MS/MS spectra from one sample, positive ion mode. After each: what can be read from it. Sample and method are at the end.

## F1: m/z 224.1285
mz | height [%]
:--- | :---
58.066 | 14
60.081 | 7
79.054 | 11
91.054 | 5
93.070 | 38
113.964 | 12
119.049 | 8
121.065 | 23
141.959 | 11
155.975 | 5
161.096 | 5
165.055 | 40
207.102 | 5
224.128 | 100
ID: The ion is C12H18NO3+. Confidence 1.00. Elutes at 215 s.
Assigned peaks: 58.066 = C3H8N+; 60.081 = C3H10N+; 79.054 = C6H7+; 91.054 = C7H7+; 93.070 = C7H9+; 119.049 = C8H7O+; 121.065 = C8H9O+; 161.096 = C11H13O+ (CH5NO2 lost); 165.055 = C9H9O3+ (C3H9N lost); 207.102 = C12H15O3+ (NH3 lost); 224.128 = C12H18NO3+ precursor

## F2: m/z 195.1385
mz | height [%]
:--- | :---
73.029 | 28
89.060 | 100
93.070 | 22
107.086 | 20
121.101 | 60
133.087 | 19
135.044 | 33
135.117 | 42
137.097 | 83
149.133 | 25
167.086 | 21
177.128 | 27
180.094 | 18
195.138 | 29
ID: The ion is C12H19O2+. Confidence 1.00. Elutes at 219 s.
Assigned peaks: 73.029 = C3H5O2+; 93.070 = C7H9+; 107.086 = C8H11+ (C4H8O2 lost); 121.101 = C9H13+ (C3H6O2 lost); 135.117 = C10H15+ (C2H4O2 lost); 137.097 = C9H13O+ (C3H6O lost); 149.133 = C11H17+ (CH2O2 lost); 177.128 = C12H17O+ (H2O lost); 195.138 = C12H19O2+ precursor

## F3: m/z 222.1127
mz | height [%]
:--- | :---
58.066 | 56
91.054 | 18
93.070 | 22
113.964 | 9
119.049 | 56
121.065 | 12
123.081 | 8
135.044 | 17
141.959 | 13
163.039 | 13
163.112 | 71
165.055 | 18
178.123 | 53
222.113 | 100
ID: The ion is C12H16NO3+. Confidence 1.00. Elutes at 224 s.
Assigned peaks: 58.066 = C3H8N+; 91.054 = C7H7+; 93.070 = C7H9+; 119.049 = C8H7O+; 121.065 = C8H9O+; 123.081 = C8H11O+ (C4H5NO2 lost); 135.044 = C8H7O2+ (C4H9NO lost); 163.039 = C9H7O3+ (C3H9N lost); 163.112 = C11H15O+ (CHNO2 lost); 165.055 = C9H9O3+ (C3H7N lost); 178.123 = C11H16NO+ (CO2 lost); 222.113 = C12H16NO3+ precursor

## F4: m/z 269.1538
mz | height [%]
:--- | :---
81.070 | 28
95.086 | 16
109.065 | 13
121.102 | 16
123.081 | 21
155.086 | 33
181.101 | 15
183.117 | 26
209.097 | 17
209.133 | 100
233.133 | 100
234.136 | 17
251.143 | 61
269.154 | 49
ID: The ion is C18H21O2+. Confidence 0.98. Elutes at 229 s.
Assigned peaks: 81.070 = C6H9+; 95.086 = C7H11+; 109.065 = C7H9O+; 121.102 = C9H13+; 123.081 = C8H11O+; 155.086 = C12H11+; 181.101 = C14H13+ (C4H8O2 lost); 183.117 = C14H15+ (C4H6O2 lost); 209.097 = C15H13O+ (C3H8O lost); 209.133 = C16H17+ (C2H4O2 lost); 233.133 = C18H17+ (2 H2O lost); 251.143 = C18H19O+ (H2O lost); 269.154 = C18H21O2+ precursor

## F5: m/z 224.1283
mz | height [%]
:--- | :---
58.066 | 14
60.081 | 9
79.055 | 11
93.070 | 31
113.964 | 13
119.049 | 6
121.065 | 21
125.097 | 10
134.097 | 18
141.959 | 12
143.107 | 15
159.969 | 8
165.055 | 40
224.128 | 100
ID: The ion is C12H18NO3+. Confidence 1.00. Elutes at 235 s.
Assigned peaks: 58.066 = C3H8N+; 60.081 = C3H10N+; 79.055 = C6H7+; 93.070 = C7H9+; 119.049 = C8H7O+; 121.065 = C8H9O+; 125.097 = C8H13O+ (C4H5NO2 lost); 134.097 = C9H12N+ (C3H6O3 lost); 143.107 = C8H15O2+ (C4H3NO lost); 165.055 = C9H9O3+ (C3H9N lost); 224.128 = C12H18NO3+ precursor

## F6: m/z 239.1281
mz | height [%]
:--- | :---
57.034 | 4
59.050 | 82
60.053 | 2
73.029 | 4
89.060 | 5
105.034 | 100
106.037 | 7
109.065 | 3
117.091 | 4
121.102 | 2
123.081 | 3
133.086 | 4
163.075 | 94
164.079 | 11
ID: Ion C13H19O4+, likely [M+H]+ of C13H18O4; structure open. Confidence 0.97. Elutes at 237 s.
Possible structures for C13H18O4 [M+H]+ (probability): 0.14 2-[2-(2-methoxyethoxy)ethoxy]-1-phenylethanone, COCCOCCOCC(=O)c1ccccc1; 0.09 1-(2-hydroxypropoxy)propan-2-yl benzoate, CC(O)COCC(C)OC(=O)c1ccccc1; 0.77 not listed
Assigned peaks: 59.050 = C3H7O+; 89.060 = C4H9O2+; 105.034 = C7H5O+; 133.086 = C6H13O3+; 163.075 = C10H11O2+ (C3H8O2 lost)

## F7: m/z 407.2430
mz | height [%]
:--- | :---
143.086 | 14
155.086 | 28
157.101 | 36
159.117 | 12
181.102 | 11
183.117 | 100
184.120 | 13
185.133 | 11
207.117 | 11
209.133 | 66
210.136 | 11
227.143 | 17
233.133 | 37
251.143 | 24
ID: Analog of Mevinic acid (CCC(C)C(=O)OC1CCC=C2C=CC(C)C(CCC(O)CC(O)CC(=O)O)C21); mass difference -2.0157, -H2. Ion C23H35O6+, neutral C23H34O6. Reads as two fewer hydrogens (one more ring or double bond). The link is tentative. Elutes at 238 s.
Assigned peaks: 143.086 = C11H11+; 155.086 = C12H11+; 157.101 = C12H13+; 159.117 = C12H15+; 181.102 = C14H13+; 183.117 = C14H15+; 185.133 = C14H17+; 207.117 = C16H15+; 209.133 = C16H17+; 227.143 = C16H19O+

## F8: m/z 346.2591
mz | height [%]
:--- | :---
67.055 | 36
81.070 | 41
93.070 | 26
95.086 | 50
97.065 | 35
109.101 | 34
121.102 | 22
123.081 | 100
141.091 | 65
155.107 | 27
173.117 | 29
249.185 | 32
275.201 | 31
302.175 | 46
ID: Ion C18H36NO5+, likely [M+NH4]+ of C18H32O5; structure open. Confidence 0.97. Elutes at 242 s.
Assigned peaks: 67.055 = C5H7+; 81.070 = C6H9+; 93.070 = C7H9+; 95.086 = C7H11+; 97.065 = C6H9O+; 109.101 = C8H13+; 121.102 = C9H13+; 123.081 = C8H11O+; 141.091 = C8H13O2+; 155.107 = C9H15O2+; 173.117 = C9H17O3+; 249.185 = C16H25O2+ (C2H11NO3 lost); 275.201 = C18H27O2+ (H9NO3 lost)

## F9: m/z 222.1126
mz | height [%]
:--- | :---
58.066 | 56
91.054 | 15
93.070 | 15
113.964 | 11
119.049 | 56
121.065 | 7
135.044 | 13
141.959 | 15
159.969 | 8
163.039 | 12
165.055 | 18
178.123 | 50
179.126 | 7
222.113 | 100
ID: The ion is C12H16NO3+. Confidence 1.00. Elutes at 242 s.
Assigned peaks: 58.066 = C3H8N+; 91.054 = C7H7+; 93.070 = C7H9+; 119.049 = C8H7O+; 121.065 = C8H9O+; 135.044 = C8H7O2+ (C4H9NO lost); 163.039 = C9H7O3+ (C3H9N lost); 165.055 = C9H9O3+ (C3H7N lost); 178.123 = C11H16NO+ (CO2 lost); 222.113 = C12H16NO3+ precursor

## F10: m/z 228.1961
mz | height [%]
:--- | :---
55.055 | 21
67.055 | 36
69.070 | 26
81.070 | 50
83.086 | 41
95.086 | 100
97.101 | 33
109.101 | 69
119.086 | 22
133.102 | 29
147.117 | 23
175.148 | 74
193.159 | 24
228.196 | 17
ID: The ion is C13H26NO2+. Class: Fatty Acyls. Confidence 1.00. Elutes at 244 s.
Assigned peaks: 55.055 = C4H7+; 67.055 = C5H7+; 69.070 = C5H9+; 81.070 = C6H9+; 83.086 = C6H11+; 95.086 = C7H11+; 97.101 = C7H13+; 109.101 = C8H13+; 119.086 = C9H11+; 133.102 = C10H13+ (C3H13NO2 lost); 147.117 = C11H15+ (C2H11NO2 lost); 175.148 = C13H19+ (2 H2O + NH3 lost); 193.159 = C13H21O+ (H2O + NH3 lost); 228.196 = C13H26NO2+ precursor

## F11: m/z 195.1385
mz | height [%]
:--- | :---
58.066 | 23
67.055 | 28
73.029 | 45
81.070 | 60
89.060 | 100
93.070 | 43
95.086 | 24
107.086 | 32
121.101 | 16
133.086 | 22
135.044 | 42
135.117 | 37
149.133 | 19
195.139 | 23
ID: The ion is C12H19O2+. Confidence 1.00. Elutes at 250 s.
Assigned peaks: 67.055 = C5H7+; 73.029 = C3H5O2+; 81.070 = C6H9+; 93.070 = C7H9+; 95.086 = C7H11+; 107.086 = C8H11+ (C4H8O2 lost); 121.101 = C9H13+ (C3H6O2 lost); 135.117 = C10H15+ (C2H4O2 lost); 149.133 = C11H17+ (CH2O2 lost); 195.139 = C12H19O2+ precursor

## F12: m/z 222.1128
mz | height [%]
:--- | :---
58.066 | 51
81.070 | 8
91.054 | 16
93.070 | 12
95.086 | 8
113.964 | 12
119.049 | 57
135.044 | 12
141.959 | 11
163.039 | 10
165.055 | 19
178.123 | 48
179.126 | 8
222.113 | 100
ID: The ion is C12H16NO3+. Confidence 1.00. Elutes at 253 s.
Assigned peaks: 58.066 = C3H8N+; 81.070 = C6H9+; 91.054 = C7H7+; 93.070 = C7H9+; 95.086 = C7H11+; 119.049 = C8H7O+; 135.044 = C8H7O2+ (C4H9NO lost); 163.039 = C9H7O3+ (C3H9N lost); 165.055 = C9H9O3+ (C3H7N lost); 178.123 = C11H16NO+ (CO2 lost); 222.113 = C12H16NO3+ precursor

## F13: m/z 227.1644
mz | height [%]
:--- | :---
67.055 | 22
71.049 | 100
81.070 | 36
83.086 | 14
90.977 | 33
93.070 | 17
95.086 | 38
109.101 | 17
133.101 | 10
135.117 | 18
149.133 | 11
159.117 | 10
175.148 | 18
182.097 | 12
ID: The ion is C13H23O3+. Confidence 1.00. Elutes at 259 s.
Assigned peaks: 67.055 = C5H7+; 71.049 = C4H7O+; 81.070 = C6H9+; 83.086 = C6H11+; 93.070 = C7H9+; 95.086 = C7H11+; 109.101 = C8H13+; 133.101 = C10H13+ (C3H10O3 lost); 135.117 = C10H15+ (C3H8O3 lost); 149.133 = C11H17+ (C2H6O3 lost); 159.117 = C12H15+ (CH8O3 lost)

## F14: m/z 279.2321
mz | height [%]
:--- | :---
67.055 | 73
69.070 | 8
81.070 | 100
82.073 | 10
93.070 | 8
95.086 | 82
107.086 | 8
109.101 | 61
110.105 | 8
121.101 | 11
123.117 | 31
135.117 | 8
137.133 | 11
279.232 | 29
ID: The ion is C18H31O2+. Class: Fatty Acyls. Confidence 1.00. Elutes at 261 s.
Assigned peaks: 67.055 = C5H7+; 69.070 = C5H9+; 81.070 = C6H9+; 93.070 = C7H9+; 95.086 = C7H11+; 107.086 = C8H11+; 109.101 = C8H13+; 121.101 = C9H13+; 123.117 = C9H15+; 135.117 = C10H15+; 137.133 = C10H17+; 279.232 = C18H31O2+ precursor

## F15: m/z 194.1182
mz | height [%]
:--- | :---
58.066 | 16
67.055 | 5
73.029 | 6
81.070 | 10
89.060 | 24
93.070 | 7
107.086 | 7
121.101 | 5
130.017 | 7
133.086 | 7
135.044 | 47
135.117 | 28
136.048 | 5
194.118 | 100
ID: The ion is C11H16NO2+. Confidence 0.99. Elutes at 263 s.
Possible structures (probability): 0.22 (3-carboxyphenyl)methyl-trimethylazanium, C[N+](C)(C)Cc1cccc(C(=O)O)c1 as [M]+; 0.17 (4-carboxyphenyl)methyl-trimethylazanium, C[N+](C)(C)Cc1ccc(C(=O)O)cc1 as [M]+; 0.11 1,3-Benzodioxolylbutanamine, CCC(N)Cc1ccc2c(c1)OCO2 as [M+H]+; 0.03 C[N+](C)(C)CC(=O)c1ccc(O)cc1 as [M]+ (in silico); 0.47 not listed
Assigned peaks: 58.066 = C3H8N+; 67.055 = C5H7+; 73.029 = C3H5O2+; 81.070 = C6H9+; 93.070 = C7H9+; 107.086 = C8H11+ (C3H5NO2 lost); 121.101 = C9H13+ (C2H3NO2 lost); 135.044 = C8H7O2+ (C3H9N lost); 135.117 = C10H15+ (CHNO2 lost); 194.118 = C11H16NO2+ precursor

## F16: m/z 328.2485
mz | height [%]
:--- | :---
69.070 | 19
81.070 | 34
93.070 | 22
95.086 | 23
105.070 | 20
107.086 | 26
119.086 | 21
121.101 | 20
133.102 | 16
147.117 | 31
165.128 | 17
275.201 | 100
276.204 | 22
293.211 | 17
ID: Ion C18H34NO4+, likely [M+NH4]+ of C18H30O4; structure open. Confidence 0.97. Elutes at 265 s.
Assigned peaks: 69.070 = C5H9+; 81.070 = C6H9+; 93.070 = C7H9+; 95.086 = C7H11+; 105.070 = C8H9+; 107.086 = C8H11+; 119.086 = C9H11+; 121.101 = C9H13+; 133.102 = C10H13+; 147.117 = C11H15+; 165.128 = C11H17O+; 275.201 = C18H27O2+ (2 H2O + NH3 lost); 293.211 = C18H29O3+ (H2O + NH3 lost)

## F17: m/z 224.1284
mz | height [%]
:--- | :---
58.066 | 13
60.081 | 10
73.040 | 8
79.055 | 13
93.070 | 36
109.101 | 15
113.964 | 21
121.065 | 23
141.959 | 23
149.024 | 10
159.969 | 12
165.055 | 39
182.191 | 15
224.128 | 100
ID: The ion is C12H18NO3+. Confidence 0.98. Elutes at 266 s.
Assigned peaks: 58.066 = C3H8N+; 60.081 = C3H10N+; 79.055 = C6H7+; 93.070 = C7H9+; 109.101 = C8H13+; 121.065 = C8H9O+; 165.055 = C9H9O3+ (C3H9N lost); 224.128 = C12H18NO3+ precursor

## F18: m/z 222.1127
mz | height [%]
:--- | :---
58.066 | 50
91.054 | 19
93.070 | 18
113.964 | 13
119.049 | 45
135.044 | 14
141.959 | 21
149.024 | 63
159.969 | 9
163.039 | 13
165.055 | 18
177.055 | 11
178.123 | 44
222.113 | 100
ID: The ion is C12H16NO3+. Confidence 1.00. Elutes at 267 s.
Possible structures for C12H16NO3 [M]+ (probability): 0.10 C[N+](C)(C)CC(=O)c1ccc(C(=O)O)cc1 (in silico); 0.03 [2-(1,3-benzodioxol-5-yl)-2-oxoethyl]-trimethylazanium, C[N+](C)(C)CC(=O)c1ccc2c(c1)OCO2; 0.87 not listed
Assigned peaks: 58.066 = C3H8N+; 91.054 = C7H7+; 93.070 = C7H9+; 119.049 = C8H7O+; 135.044 = C8H7O2+ (C4H9NO lost); 149.024 = C8H5O3+ (C4H11N lost); 163.039 = C9H7O3+ (C3H9N lost); 165.055 = C9H9O3+ (C3H7N lost); 177.055 = C10H9O3+ (C2H7N lost); 178.123 = C11H16NO+ (CO2 lost); 222.113 = C12H16NO3+ precursor

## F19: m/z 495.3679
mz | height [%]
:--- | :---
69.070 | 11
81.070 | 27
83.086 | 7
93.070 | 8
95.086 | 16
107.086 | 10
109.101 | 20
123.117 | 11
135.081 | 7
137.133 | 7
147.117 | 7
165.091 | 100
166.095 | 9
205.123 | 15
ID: Ion C29H51O6+, likely [M+H]+ of C29H50O6; structure open. Class: Prenol lipids. Confidence 0.90. Elutes at 276 s.
Assigned peaks: 69.070 = C5H9+; 81.070 = C6H9+; 83.086 = C6H11+; 93.070 = C7H9+; 95.086 = C7H11+; 107.086 = C8H11+; 109.101 = C8H13+; 123.117 = C9H15+; 135.081 = C9H11O+; 137.133 = C10H17+; 147.117 = C11H15+; 165.091 = C10H13O2+; 205.123 = C13H17O2+

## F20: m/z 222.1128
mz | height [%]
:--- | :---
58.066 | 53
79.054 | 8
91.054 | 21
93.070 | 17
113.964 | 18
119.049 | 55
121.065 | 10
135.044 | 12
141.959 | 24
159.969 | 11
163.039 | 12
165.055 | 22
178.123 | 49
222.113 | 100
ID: The ion is C12H16NO3+. Confidence 1.00. Elutes at 277 s.
Assigned peaks: 58.066 = C3H8N+; 79.054 = C6H7+; 91.054 = C7H7+; 93.070 = C7H9+; 119.049 = C8H7O+; 121.065 = C8H9O+; 135.044 = C8H7O2+ (C4H9NO lost); 163.039 = C9H7O3+ (C3H9N lost); 165.055 = C9H9O3+ (C3H7N lost); 178.123 = C11H16NO+ (CO2 lost); 222.113 = C12H16NO3+ precursor

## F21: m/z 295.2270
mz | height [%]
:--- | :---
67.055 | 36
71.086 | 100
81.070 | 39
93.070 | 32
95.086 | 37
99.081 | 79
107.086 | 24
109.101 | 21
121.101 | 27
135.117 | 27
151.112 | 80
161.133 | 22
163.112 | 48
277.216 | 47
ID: The ion is C18H31O3+. Confidence 1.00. Elutes at 282 s.
Assigned peaks: 67.055 = C5H7+; 71.086 = C5H11+; 81.070 = C6H9+; 93.070 = C7H9+; 95.086 = C7H11+; 99.081 = C6H11O+; 107.086 = C8H11+; 109.101 = C8H13+; 121.101 = C9H13+; 135.117 = C10H15+; 151.112 = C10H15O+; 161.133 = C12H17+; 163.112 = C11H15O+; 277.216 = C18H29O2+ (H2O lost)

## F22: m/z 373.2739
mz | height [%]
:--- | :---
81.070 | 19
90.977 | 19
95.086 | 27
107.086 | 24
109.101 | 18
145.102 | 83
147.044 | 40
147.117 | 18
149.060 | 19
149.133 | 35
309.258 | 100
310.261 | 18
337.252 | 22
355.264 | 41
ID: The ion is C24H37O3+. Class: Steroids and steroid derivatives. Confidence 1.00. Elutes at 282 s.
Assigned peaks: 81.070 = C6H9+; 95.086 = C7H11+; 107.086 = C8H11+; 109.101 = C8H13+; 145.102 = C11H13+; 147.044 = C9H7O2+; 147.117 = C11H15+; 149.060 = C9H9O2+; 149.133 = C11H17+; 309.258 = C23H33+ (CH2O2 + H2O lost); 337.252 = C24H33O+ (2 H2O lost); 355.264 = C24H35O2+ (H2O lost)

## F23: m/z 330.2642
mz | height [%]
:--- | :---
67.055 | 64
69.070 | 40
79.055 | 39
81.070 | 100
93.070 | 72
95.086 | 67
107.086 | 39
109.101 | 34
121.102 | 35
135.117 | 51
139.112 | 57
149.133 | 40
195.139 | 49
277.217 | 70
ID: The ion is C18H36NO4+. Confidence 1.00. Elutes at 287 s.
Assigned peaks: 67.055 = C5H7+; 69.070 = C5H9+; 79.055 = C6H7+; 81.070 = C6H9+; 93.070 = C7H9+; 95.086 = C7H11+; 107.086 = C8H11+; 109.101 = C8H13+; 121.102 = C9H13+; 135.117 = C10H15+; 139.112 = C9H15O+; 149.133 = C11H17+; 277.217 = C18H29O2+ (2 H2O + NH3 lost)

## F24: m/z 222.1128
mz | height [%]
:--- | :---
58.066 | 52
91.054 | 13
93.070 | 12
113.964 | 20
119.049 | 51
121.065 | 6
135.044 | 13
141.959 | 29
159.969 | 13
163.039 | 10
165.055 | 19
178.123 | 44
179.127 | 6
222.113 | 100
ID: The ion is C12H16NO3+. Confidence 1.00. Elutes at 288 s.
Assigned peaks: 58.066 = C3H8N+; 91.054 = C7H7+; 93.070 = C7H9+; 119.049 = C8H7O+; 121.065 = C8H9O+; 135.044 = C8H7O2+ (C4H9NO lost); 163.039 = C9H7O3+ (C3H9N lost); 165.055 = C9H9O3+ (C3H7N lost); 178.123 = C11H16NO+ (CO2 lost); 222.113 = C12H16NO3+ precursor

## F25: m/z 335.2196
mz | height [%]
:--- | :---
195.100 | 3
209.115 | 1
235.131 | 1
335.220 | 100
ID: The ion is C18H32NaO4+. Confidence 0.95. Elutes at 290 s.
Assigned peaks: 195.100 = C9H16NaO3+; 209.115 = C10H18NaO3+; 235.131 = C12H20NaO3+; 335.220 = C18H32NaO4+ precursor

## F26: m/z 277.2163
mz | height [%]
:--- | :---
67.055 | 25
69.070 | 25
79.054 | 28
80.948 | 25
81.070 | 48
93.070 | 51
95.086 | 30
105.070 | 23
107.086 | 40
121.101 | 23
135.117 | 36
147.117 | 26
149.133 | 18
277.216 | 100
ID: The ion is C18H29O2+. Confidence 1.00. Elutes at 295 s.
Assigned peaks: 67.055 = C5H7+; 69.070 = C5H9+; 79.054 = C6H7+; 81.070 = C6H9+; 93.070 = C7H9+; 95.086 = C7H11+; 105.070 = C8H9+; 107.086 = C8H11+; 121.101 = C9H13+; 135.117 = C10H15+; 147.117 = C11H15+; 149.133 = C11H17+; 277.216 = C18H29O2+ precursor

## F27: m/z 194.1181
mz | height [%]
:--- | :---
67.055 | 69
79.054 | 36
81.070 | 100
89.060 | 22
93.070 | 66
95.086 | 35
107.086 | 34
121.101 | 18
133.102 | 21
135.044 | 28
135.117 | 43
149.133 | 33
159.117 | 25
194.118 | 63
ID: The ion is C11H16NO2+. Confidence 1.00. Elutes at 297 s.
Assigned peaks: 67.055 = C5H7+; 79.054 = C6H7+; 81.070 = C6H9+; 93.070 = C7H9+; 95.086 = C7H11+ (C4H5NO2 lost); 107.086 = C8H11+ (C3H5NO2 lost); 121.101 = C9H13+ (C2H3NO2 lost); 133.102 = C10H13+ (CH3NO2 lost); 135.044 = C8H7O2+ (C3H9N lost); 135.117 = C10H15+ (CHNO2 lost); 194.118 = C11H16NO2+ precursor

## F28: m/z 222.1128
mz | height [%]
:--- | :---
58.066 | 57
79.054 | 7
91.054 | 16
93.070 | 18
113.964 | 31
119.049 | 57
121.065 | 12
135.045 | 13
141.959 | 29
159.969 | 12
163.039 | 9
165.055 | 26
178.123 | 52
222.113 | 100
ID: The ion is C12H16NO3+. Confidence 1.00. Elutes at 300 s.
Assigned peaks: 58.066 = C3H8N+; 79.054 = C6H7+; 91.054 = C7H7+; 93.070 = C7H9+; 119.049 = C8H7O+; 121.065 = C8H9O+; 135.045 = C8H7O2+ (C4H9NO lost); 163.039 = C9H7O3+ (C3H9N lost); 165.055 = C9H9O3+ (C3H7N lost); 178.123 = C11H16NO+ (CO2 lost); 222.113 = C12H16NO3+ precursor

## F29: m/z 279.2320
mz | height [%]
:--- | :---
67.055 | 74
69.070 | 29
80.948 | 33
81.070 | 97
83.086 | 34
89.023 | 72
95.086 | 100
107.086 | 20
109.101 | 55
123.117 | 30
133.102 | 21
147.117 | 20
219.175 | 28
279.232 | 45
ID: The ion is C18H31O2+. Class: Fatty Acyls. Confidence 1.00. Elutes at 307 s.
Assigned peaks: 67.055 = C5H7+; 69.070 = C5H9+; 81.070 = C6H9+; 83.086 = C6H11+; 95.086 = C7H11+; 107.086 = C8H11+; 109.101 = C8H13+; 123.117 = C9H15+; 133.102 = C10H13+; 147.117 = C11H15+; 219.175 = C15H23O+ (C3H8O lost); 279.232 = C18H31O2+ precursor

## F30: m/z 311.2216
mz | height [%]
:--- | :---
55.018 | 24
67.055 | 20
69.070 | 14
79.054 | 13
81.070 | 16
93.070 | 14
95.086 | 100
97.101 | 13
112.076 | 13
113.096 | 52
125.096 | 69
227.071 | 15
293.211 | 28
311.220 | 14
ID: The ion is C18H31O4+. Confidence 1.00. Elutes at 307 s.
Assigned peaks: 55.018 = C3H3O+; 67.055 = C5H7+; 69.070 = C5H9+; 79.054 = C6H7+; 81.070 = C6H9+; 93.070 = C7H9+; 95.086 = C7H11+; 97.101 = C7H13+; 113.096 = C7H13O+; 125.096 = C8H13O+; 293.211 = C18H29O3+ (H2O lost); 311.220 = C18H31O4+ precursor

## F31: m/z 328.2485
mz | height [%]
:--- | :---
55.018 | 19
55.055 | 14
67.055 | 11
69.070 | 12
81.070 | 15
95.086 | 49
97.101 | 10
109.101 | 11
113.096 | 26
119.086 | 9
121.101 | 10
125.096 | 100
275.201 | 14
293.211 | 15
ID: The ion is C18H34NO4+. Class: Fatty Acyls. Confidence 1.00. Elutes at 307 s.
Assigned peaks: 55.018 = C3H3O+; 55.055 = C4H7+; 67.055 = C5H7+; 69.070 = C5H9+; 81.070 = C6H9+; 95.086 = C7H11+; 97.101 = C7H13+; 109.101 = C8H13+; 113.096 = C7H13O+; 119.086 = C9H11+; 121.101 = C9H13+; 125.096 = C8H13O+; 275.201 = C18H27O2+ (2 H2O + NH3 lost); 293.211 = C18H29O3+ (H2O + NH3 lost)

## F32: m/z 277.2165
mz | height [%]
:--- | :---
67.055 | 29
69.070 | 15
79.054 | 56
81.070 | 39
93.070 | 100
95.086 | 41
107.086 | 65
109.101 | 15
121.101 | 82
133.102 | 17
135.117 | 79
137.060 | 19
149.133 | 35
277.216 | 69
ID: The ion is C18H29O2+. Confidence 1.00. Elutes at 308 s.
Assigned peaks: 67.055 = C5H7+; 69.070 = C5H9+; 79.054 = C6H7+; 81.070 = C6H9+; 93.070 = C7H9+; 95.086 = C7H11+; 107.086 = C8H11+; 109.101 = C8H13+; 121.101 = C9H13+; 133.102 = C10H13+; 135.117 = C10H15+; 137.060 = C8H9O2+; 149.133 = C11H17+; 277.216 = C18H29O2+ precursor

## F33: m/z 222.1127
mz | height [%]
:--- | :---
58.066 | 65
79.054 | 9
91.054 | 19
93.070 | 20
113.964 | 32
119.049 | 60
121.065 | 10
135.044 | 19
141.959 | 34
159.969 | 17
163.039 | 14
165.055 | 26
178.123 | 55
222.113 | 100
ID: The ion is C12H16NO3+. Confidence 1.00. Elutes at 311 s.
Assigned peaks: 58.066 = C3H8N+; 79.054 = C6H7+; 91.054 = C7H7+; 93.070 = C7H9+; 119.049 = C8H7O+; 121.065 = C8H9O+; 135.044 = C8H7O2+ (C4H9NO lost); 163.039 = C9H7O3+ (C3H9N lost); 165.055 = C9H9O3+ (C3H7N lost); 178.123 = C11H16NO+ (CO2 lost); 222.113 = C12H16NO3+ precursor

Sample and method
Species: Homo sapiens
Instrument: Q Exactive
Study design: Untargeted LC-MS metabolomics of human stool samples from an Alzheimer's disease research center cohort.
Sample: material: stool
Dataset: U19 Stanford ADRC Samples
Accession: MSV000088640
